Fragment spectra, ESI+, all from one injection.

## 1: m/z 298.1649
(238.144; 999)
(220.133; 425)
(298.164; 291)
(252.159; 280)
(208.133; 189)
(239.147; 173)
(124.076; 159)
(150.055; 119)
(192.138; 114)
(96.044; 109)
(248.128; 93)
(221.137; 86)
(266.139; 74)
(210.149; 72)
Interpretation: Composition C15H24NO5+; not identified further. RT = 3.2 min.
Assigned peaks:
298.164 = C15H24NO5+ precursor
266.139 = C14H20NO4+
252.159 = C14H22NO3+
248.128 = C14H18NO3+
238.144 = C13H20NO3+
220.133 = C13H18NO2+
210.149 = C12H20NO2+
208.133 = C12H18NO2+
192.138 = C12H18NO+
150.055 = C8H8NO2+
124.076 = C7H10NO+
96.044 = C5H6NO+

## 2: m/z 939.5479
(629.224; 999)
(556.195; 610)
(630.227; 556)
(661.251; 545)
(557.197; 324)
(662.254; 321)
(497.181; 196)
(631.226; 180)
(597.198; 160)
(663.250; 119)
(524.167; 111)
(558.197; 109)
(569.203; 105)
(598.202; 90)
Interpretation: No confident match or formula. RT = 5.5 min

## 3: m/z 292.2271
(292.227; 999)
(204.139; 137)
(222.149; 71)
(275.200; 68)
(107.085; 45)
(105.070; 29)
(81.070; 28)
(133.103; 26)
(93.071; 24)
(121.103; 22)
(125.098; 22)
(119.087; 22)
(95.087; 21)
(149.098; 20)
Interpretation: Likely formula C18H29NO2 ([M+H]+, ion C18H30NO2+). RT = 3.2 min.
Assigned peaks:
292.227 = C18H30NO2+ precursor
275.200 = C18H27O2+
222.149 = C13H20NO2+
204.139 = C13H18NO+
107.085 = C8H11+
105.070 = C8H9+
93.071 = C7H9+
81.070 = C6H9+

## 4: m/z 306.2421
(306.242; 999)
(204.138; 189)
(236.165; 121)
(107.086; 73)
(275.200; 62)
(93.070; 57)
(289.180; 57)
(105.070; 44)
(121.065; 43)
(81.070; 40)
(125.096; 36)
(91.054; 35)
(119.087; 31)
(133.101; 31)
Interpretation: Composition C19H32NO2+; not identified further. RT = 3.8 min.
Assigned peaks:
306.242 = C19H32NO2+ precursor
275.200 = C18H27O2+
236.165 = C14H22NO2+
204.138 = C13H18NO+
125.096 = C8H13O+
121.065 = C8H9O+
107.086 = C8H11+
105.070 = C8H9+
93.070 = C7H9+
91.054 = C7H7+
81.070 = C6H9+

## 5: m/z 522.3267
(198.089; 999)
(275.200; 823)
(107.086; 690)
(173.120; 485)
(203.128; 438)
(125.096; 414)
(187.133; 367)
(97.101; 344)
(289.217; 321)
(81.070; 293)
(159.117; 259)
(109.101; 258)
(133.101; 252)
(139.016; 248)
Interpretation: Composition C25H48NO10+; not identified further. RT = 3.8 min.
Assigned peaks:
275.200 = C18H27O2+
203.128 = C10H19O4+
198.089 = C10H14O4+•
187.133 = C10H19O3+
173.120 = C12H15N+•
159.117 = C12H15+
125.096 = C8H13O+
109.101 = C8H13+
107.086 = C8H11+
97.101 = C7H13+
81.070 = C6H9+

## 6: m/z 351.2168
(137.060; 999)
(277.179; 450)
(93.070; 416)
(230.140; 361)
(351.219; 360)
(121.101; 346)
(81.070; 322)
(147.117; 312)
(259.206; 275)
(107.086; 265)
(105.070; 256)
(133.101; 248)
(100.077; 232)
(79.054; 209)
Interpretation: Composition C20H31O5+; not identified further. RT = 4.1 min.
Assigned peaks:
351.219 = C20H31O5+ precursor
277.179 = C17H25O3+
259.206 = C18H27O+
147.117 = C11H15+
137.060 = C8H9O2+
107.086 = C8H11+
105.070 = C8H9+
93.070 = C7H9+
81.070 = C6H9+
79.054 = C6H7+

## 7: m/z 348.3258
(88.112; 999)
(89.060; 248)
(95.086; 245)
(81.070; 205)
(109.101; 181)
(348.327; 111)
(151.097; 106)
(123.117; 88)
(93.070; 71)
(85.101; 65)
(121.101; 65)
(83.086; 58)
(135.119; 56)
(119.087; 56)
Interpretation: Composition C23H42NO+; not identified further. RT = 5.7 min.
Assigned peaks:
348.327 = C23H42NO+ precursor
123.117 = C9H15+
109.101 = C8H13+
95.086 = C7H11+
93.070 = C7H9+
88.112 = C5H14N+
85.101 = C6H13+
83.086 = C6H11+
81.070 = C6H9+

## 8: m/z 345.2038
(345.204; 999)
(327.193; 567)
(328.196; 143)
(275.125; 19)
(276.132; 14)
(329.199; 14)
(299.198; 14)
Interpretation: Likely formula C19H30O4 ([M+Na]+, ion C19H30NaO4+). RT = 5.4 min.
Assigned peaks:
345.204 = C19H30NaO4+ precursor
327.193 = C19H28NaO3+

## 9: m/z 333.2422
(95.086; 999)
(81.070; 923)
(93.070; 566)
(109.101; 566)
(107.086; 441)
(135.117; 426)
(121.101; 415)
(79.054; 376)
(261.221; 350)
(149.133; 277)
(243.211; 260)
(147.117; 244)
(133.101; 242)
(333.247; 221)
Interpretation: Composition C21H33O3+; not identified further. RT = 4.8 min.
Assigned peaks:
261.221 = C18H29O+
243.211 = C18H27+
149.133 = C11H17+
147.117 = C11H15+
135.117 = C10H15+
109.101 = C8H13+
107.086 = C8H11+
95.086 = C7H11+
93.070 = C7H9+
81.070 = C6H9+
79.054 = C6H7+

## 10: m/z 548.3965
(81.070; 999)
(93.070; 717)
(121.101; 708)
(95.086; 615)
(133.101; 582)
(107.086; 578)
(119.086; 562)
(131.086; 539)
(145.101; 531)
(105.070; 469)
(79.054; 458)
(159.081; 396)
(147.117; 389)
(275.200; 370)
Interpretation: Composition C32H54NO6+; not identified further. RT = 5.8 min.
Assigned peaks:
275.200 = C18H27O2+
159.081 = C11H11O+
147.117 = C11H15+
145.101 = C11H13+
131.086 = C10H11+
119.086 = C9H11+
107.086 = C8H11+
105.070 = C8H9+
95.086 = C7H11+
93.070 = C7H9+
81.070 = C6H9+
79.054 = C6H7+

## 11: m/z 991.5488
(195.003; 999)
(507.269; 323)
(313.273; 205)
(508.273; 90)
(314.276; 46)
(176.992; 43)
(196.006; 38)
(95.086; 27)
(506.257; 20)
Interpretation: Composition C44H90NaO18P2+; not identified further. Class: Glycerophospholipids. RT = 5.1 min.
Assigned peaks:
313.273 = C19H37O3+
195.003 = C3H9NaO6P+
176.992 = C3H7NaO5P+

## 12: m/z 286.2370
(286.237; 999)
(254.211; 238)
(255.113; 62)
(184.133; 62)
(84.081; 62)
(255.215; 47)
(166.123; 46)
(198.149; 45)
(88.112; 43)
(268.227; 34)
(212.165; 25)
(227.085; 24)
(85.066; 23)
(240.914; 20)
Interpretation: Composition C16H32NO3+; not identified further. May be an in-source fragment. RT = 3.4 min.
Assigned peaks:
286.237 = C16H32NO3+ precursor
268.227 = C16H30NO2+
254.211 = C15H28NO2+
212.165 = C12H22NO2+
198.149 = C11H20NO2+
184.133 = C10H18NO2+
88.112 = C5H14N+
85.066 = C5H9O+
84.081 = C5H10N+

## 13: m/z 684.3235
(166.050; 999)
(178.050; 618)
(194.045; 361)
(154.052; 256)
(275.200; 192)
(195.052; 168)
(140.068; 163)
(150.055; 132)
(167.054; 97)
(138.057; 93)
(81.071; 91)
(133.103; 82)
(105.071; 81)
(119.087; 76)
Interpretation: C36H43FN9O2S+ fits the precursor and fragments; [M+H]+ of C36H42FN9O2S. Structure not assigned. RT = 3.9 min.
Assigned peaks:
195.052 = C10H10FNS+•
154.052 = C5H5FN5+
119.087 = C6H12FO+
105.071 = C5H10FO+
81.071 = C6H9+

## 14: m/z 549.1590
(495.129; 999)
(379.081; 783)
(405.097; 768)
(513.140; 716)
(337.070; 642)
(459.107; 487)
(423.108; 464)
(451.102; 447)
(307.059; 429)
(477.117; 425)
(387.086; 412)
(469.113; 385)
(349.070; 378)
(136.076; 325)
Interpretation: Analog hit: Isoviolanthin | CC1OC(c2c(O)c(C3OC(CO)C(O)C(O)C3O)c3oc(-c4ccc(O)cc4)cc(=O)c3c2O)C(O)C(O)C1O | [M+H]+ | delta -30.0106 | -CH2O. (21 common, 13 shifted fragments) Likely C26H28O13, observed as [M+H]+. The link is tentative. RT = 2.6 min.
Assigned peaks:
513.140 = C26H25O11+
495.129 = C26H23O10+
477.117 = C26H21O9+
469.113 = C24H21O10+
459.107 = C26H19O8+
451.102 = C24H19O9+
423.108 = C23H19O8+
405.097 = C23H17O7+
387.086 = C23H15O6+
337.070 = C19H13O6+
307.059 = C18H11O5+

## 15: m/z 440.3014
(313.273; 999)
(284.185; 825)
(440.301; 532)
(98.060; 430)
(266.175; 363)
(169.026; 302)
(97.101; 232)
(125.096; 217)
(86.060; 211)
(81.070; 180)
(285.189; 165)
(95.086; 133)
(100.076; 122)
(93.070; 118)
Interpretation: Best formula C24H41NO6 as [M+H]+; not identified further. RT = 5.4 min.
Assigned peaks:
440.301 = C24H42NO6+ precursor
313.273 = C19H37O3+
284.185 = C15H26NO4+
266.175 = C15H24NO3+
125.096 = C8H13O+
100.076 = C5H10NO+
98.060 = C5H8NO+
97.101 = C7H13+
95.086 = C7H11+
93.070 = C7H9+
86.060 = C4H8NO+
81.070 = C6H9+

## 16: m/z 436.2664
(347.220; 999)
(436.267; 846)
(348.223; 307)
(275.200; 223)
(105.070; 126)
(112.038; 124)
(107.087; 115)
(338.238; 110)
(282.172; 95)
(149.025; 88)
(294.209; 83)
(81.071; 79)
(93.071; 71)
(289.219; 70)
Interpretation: Likely formula C22H39NO6 ([M+Na]+, ion C22H39NNaO6+). RT = 3.7 min.
Assigned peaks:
436.267 = C22H39NNaO6+ precursor
347.220 = C19H32NaO4+
275.200 = C18H27O2+
105.070 = C8H9+
93.071 = C7H9+

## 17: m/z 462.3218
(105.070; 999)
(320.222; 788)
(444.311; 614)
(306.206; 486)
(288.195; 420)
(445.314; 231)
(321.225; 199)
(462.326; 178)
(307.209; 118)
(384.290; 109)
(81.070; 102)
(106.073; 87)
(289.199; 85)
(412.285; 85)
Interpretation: Tentative composition C27H44NO5+. RT = 4.3 min.
Assigned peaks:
462.326 = C27H44NO5+ precursor
444.311 = C27H42NO4+
412.285 = C26H38NO3+
384.290 = C25H38NO2+
320.222 = C19H30NO3+
306.206 = C18H28NO3+
288.195 = C18H26NO2+
105.070 = C8H9+
81.070 = C6H9+

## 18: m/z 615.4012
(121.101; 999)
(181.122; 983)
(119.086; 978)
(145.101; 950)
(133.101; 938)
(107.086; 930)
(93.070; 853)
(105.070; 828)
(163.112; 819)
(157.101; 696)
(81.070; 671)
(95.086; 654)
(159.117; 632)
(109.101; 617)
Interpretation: Tentative composition C40H55O5+. RT = 5.5 min.
Assigned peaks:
181.122 = C11H17O2+
163.112 = C11H15O+
159.117 = C12H15+
157.101 = C12H13+
145.101 = C11H13+
119.086 = C9H11+
109.101 = C8H13+
107.086 = C8H11+
105.070 = C8H9+
95.086 = C7H11+
93.070 = C7H9+
81.070 = C6H9+

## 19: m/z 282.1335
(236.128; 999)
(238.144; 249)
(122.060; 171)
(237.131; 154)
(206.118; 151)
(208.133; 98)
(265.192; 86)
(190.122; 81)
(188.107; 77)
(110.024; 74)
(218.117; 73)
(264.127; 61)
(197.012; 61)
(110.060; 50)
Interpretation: Likely formula C14H19NO5 ([M+H]+, ion C14H20NO5+). RT = 2.6 min.
Assigned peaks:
238.144 = C13H20NO3+
236.128 = C13H18NO3+
218.117 = C13H16NO2+
208.133 = C12H18NO2+
206.118 = C12H16NO2+
190.122 = C12H16NO+
188.107 = C12H14NO+
122.060 = C7H8NO+
110.060 = C6H8NO+
110.024 = C5H4NO2+

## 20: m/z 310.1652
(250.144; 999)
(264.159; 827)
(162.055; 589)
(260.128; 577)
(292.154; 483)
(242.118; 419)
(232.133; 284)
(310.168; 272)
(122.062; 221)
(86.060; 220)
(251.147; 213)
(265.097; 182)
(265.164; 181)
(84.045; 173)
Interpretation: Composition C16H24NO5+; not identified further. RT = 3.3 min.
Assigned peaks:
310.168 = C16H24NO5+ precursor
292.154 = C16H22NO4+
264.159 = C15H22NO3+
260.128 = C15H18NO3+
250.144 = C14H20NO3+
242.118 = C15H16NO2+
232.133 = C14H18NO2+
162.055 = C9H8NO2+
86.060 = C4H8NO+
84.045 = C4H6NO+

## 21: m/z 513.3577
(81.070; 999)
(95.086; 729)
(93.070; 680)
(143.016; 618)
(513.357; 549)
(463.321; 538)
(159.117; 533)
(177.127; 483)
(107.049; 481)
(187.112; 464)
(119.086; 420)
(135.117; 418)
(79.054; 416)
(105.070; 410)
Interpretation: Composition C32H49O5+; not identified further. RT = 5.7 min.
Assigned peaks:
513.357 = C32H49O5+ precursor
463.321 = C31H43O3+
187.112 = C13H15O+
177.127 = C12H17O+
159.117 = C12H15+
135.117 = C10H15+
119.086 = C9H11+
107.049 = C7H7O+
105.070 = C8H9+
95.086 = C7H11+
93.070 = C7H9+
81.070 = C6H9+
79.054 = C6H7+

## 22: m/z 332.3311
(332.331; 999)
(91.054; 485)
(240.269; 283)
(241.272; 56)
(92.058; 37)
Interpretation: Composition C23H42N+; not identified further. Class: Benzene and substituted derivatives. RT = 5.4 min.
Assigned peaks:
332.331 = C23H42N+ precursor
240.269 = C16H34N+
91.054 = C7H7+

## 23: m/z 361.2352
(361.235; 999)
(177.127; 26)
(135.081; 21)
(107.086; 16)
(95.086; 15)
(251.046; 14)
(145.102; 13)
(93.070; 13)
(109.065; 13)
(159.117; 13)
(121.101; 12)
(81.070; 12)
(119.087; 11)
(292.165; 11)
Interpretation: Likely formula C20H34O4 ([M+Na]+, ion C20H34NaO4+). RT = 5.6 min.
Possible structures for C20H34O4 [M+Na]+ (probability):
0.10 aphidicolin, CC1(CO)C(O)CCC2(C)C1CCC1CC3CC12CCC3(O)CO
0.06 Kirenol, CC1(C(O)CO)C=C2CCC3C(C)(CO)CC(O)CC3(C)C2CC1
0.84 none of these
Assigned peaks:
361.235 = C20H34NaO4+ precursor
177.127 = C12H17O+
159.117 = C12H15+
145.102 = C11H13+
135.081 = C9H11O+
109.065 = C7H9O+
107.086 = C8H11+
95.086 = C7H11+
93.070 = C7H9+
81.070 = C6H9+

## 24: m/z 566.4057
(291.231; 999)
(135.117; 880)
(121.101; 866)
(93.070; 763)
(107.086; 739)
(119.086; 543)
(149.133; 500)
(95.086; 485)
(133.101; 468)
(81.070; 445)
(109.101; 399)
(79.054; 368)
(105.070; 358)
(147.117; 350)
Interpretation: Likely formula C32H52O7 ([M+NH4]+, ion C32H56NO7+). Class: Fatty Acyls. RT = 5.7 min.
Assigned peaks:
291.231 = C19H31O2+
149.133 = C11H17+
147.117 = C11H15+
135.117 = C10H15+
119.086 = C9H11+
109.101 = C8H13+
107.086 = C8H11+
105.070 = C8H9+
95.086 = C7H11+
93.070 = C7H9+
81.070 = C6H9+
79.054 = C6H7+

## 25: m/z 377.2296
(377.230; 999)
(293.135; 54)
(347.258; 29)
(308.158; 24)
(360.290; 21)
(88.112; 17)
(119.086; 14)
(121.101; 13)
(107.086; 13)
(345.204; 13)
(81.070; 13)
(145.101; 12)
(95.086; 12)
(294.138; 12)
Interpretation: Likely formula C20H34O5 ([M+Na]+, ion C20H34NaO5+). RT = 5.3 min.
Assigned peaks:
377.230 = C20H34NaO5+ precursor
345.204 = C19H30NaO4+
293.135 = C14H22NaO5+
145.101 = C11H13+
119.086 = C9H11+
107.086 = C8H11+
95.086 = C7H11+
81.070 = C6H9+

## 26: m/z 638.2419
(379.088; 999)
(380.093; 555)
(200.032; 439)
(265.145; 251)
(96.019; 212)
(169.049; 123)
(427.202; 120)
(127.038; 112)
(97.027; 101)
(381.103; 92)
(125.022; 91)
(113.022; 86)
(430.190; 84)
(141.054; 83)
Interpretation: No confident match or formula. RT = 3.7 min

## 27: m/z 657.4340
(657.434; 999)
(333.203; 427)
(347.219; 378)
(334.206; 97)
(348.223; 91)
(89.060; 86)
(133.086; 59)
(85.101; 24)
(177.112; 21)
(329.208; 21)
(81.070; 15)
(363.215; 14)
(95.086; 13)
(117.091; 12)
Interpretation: Likely formula C37H62O8 ([M+Na]+, ion C37H62NaO8+). RT = 5.5 min.
Assigned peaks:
657.434 = C37H62NaO8+ precursor
347.219 = C19H32NaO4+
333.203 = C18H30NaO4+
329.208 = C19H30NaO3+
85.101 = C6H13+

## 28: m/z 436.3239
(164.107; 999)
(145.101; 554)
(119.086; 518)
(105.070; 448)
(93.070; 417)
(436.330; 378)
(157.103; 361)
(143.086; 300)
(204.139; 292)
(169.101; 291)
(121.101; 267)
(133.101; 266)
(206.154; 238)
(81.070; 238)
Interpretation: Ion C26H46NO2S+; neutral C26H45NO2S, RDBE 5; structure open. RT = 4.7 min.
Assigned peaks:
206.154 = C13H20NO+
204.139 = C13H18NO+
169.101 = C13H13+
164.107 = C10H14NO+
145.101 = C11H13+
143.086 = C11H11+
119.086 = C9H11+
105.070 = C8H9+
93.070 = C7H9+
81.070 = C6H9+

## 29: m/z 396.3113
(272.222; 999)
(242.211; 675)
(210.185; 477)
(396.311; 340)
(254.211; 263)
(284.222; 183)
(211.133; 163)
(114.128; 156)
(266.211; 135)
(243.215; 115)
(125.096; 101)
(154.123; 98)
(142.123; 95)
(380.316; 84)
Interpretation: Formula only (level 4): ion C23H42NO4+; adduct uncertain. RT = 4.2 min.
Assigned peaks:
396.311 = C23H42NO4+ precursor
284.222 = C16H30NO3+
272.222 = C15H30NO3+
266.211 = C16H28NO2+
254.211 = C15H28NO2+
242.211 = C14H28NO2+
211.133 = C12H19O3+
210.185 = C13H24NO+
154.123 = C9H16NO+
142.123 = C8H16NO+
125.096 = C8H13O+
114.128 = C7H16N+

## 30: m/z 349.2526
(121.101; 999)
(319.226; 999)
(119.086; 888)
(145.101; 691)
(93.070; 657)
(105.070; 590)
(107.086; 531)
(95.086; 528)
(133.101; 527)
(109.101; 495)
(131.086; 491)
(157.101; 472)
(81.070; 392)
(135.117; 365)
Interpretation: Composition C25H33O+; not identified further. RT = 5.5 min.
Possible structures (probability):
0.09 CC(C=O)=CC=CC=C(C)C=CC=C(C)C=CC1C(C)=CC(O)CC1(C)C as [M+H-H2O]+
0.04 CC(C=O)=CC=CC=C(C)C=CC=C(C)C=CC1C(C)=CC=CC1(C)C as [M+H]+ (in silico)
0.03 CC(C)=CC=CC(C)=CC=CC(C)=CC=CC=C(C)C=CC=C(C)C=O as [M+H]+ (in silico)
0.84 none of these
Assigned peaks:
157.101 = C12H13+
145.101 = C11H13+
135.117 = C10H15+
131.086 = C10H11+
119.086 = C9H11+
109.101 = C8H13+
107.086 = C8H11+
105.070 = C8H9+
95.086 = C7H11+
93.070 = C7H9+
81.070 = C6H9+

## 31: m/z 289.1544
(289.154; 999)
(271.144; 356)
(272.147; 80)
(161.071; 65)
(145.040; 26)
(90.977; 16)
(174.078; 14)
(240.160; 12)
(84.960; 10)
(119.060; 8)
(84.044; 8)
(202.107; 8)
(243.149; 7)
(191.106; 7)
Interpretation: Likely formula C16H20N2O3 ([M+H]+, ion C16H21N2O3+). RT = 2.7 min.
Assigned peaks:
289.154 = C16H21N2O3+ precursor
271.144 = C16H19N2O2+
161.071 = C9H9N2O+
145.040 = C8H5N2O+

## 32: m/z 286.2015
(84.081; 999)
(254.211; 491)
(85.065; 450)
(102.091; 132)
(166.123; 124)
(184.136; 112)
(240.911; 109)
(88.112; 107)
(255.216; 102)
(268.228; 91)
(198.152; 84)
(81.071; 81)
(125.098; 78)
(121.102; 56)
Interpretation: Composition C15H28NO4+; not identified further. RT = 3.4 min.
Assigned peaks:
166.123 = C10H16NO+
102.091 = C5H12NO+
88.112 = C5H14N+
85.065 = C5H9O+
84.081 = C5H10N+
81.071 = C6H9+

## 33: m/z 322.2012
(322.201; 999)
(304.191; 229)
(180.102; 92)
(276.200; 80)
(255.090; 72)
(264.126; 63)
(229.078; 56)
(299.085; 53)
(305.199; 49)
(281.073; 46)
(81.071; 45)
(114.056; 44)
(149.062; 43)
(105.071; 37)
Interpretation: Composition C18H28NO4+; not identified further. RT = 2.9 min.
Assigned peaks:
322.201 = C18H28NO4+ precursor
305.199 = C18H27NO3+•
304.191 = C18H26NO3+
180.102 = C10H14NO2+
105.071 = C8H9+
81.071 = C6H9+

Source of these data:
Species: Zea mays
Acquired on: Q-Exactive
Preparation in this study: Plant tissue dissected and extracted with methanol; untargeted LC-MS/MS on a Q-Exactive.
Material: corn plant tissue
Extract: methanol
Treatment: untreated control
Title: Corn-Bacillus Interaction V
Keywords: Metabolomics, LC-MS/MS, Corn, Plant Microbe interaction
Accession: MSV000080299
